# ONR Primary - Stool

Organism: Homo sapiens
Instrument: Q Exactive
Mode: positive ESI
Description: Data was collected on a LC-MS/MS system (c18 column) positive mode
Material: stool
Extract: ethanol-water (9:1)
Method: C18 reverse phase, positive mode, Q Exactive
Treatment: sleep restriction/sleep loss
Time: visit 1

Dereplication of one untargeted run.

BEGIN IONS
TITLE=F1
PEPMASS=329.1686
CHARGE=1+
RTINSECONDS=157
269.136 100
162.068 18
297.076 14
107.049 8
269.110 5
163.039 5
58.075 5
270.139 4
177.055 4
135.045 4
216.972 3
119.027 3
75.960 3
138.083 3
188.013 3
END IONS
No annotation.

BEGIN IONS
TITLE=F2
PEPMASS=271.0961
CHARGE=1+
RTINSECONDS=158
271.096 100 precursor
211.075 84 C14H11O2+ (C2H4O2 lost)
165.069 67 C13H9+
183.080 58 C13H11O+ (C3H4O3 lost)
193.064 24 C14H9O+ (C2H6O3 lost)
155.086 22 C12H11+
119.049 22 C8H7O+
153.070 18 C12H9+
141.070 17 C11H9+
239.071 16 C15H11O3+ (CH4O lost)
221.059 14 C15H9O2+ (CH6O2 lost)
229.075 10
91.054 10 C7H7+
137.060 8 C8H9O2+
212.083 7
154.123 6
181.967 5
196.052 5
END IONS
Ion C16H15O4+, likely [M+H]+ of C16H14O4; structure open.
Structure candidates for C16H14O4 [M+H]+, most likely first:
COc1cc(C=Cc2ccc(O)c(C=O)c2)ccc1O (12%)
COc1cc(C=Cc2ccc(O)cc2)cc(C=O)c1O (in silico) (5%)
not listed (83%)

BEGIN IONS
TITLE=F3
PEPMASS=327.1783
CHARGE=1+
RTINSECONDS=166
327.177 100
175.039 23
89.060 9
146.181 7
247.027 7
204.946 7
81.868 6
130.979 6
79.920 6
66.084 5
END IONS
Not annotated.

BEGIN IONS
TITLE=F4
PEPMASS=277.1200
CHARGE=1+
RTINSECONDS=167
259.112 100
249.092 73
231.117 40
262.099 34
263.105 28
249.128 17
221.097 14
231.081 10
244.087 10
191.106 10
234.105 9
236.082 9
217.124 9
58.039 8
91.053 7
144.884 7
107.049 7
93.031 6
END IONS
Unassigned.

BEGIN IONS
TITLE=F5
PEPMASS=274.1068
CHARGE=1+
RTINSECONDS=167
274.108 100 precursor
126.055 60 C6H8NO2+
103.054 48 C8H7+
131.049 36 C9H7O+
107.049 19 C7H7O+
189.127 8
79.054 6 C6H7+
237.028 5
173.118 4
235.113 4
147.116 4
173.014 4
END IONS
Composition C15H16NO4+; not identified further.
Structure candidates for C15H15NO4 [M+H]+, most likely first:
Cc1cc(O)cc(=O)n1C(Cc1ccccc1)C(=O)O (18%)
Cc1c(O)c(=O)ccn1C(Cc1ccccc1)C(=O)O (16%)
not listed (66%)
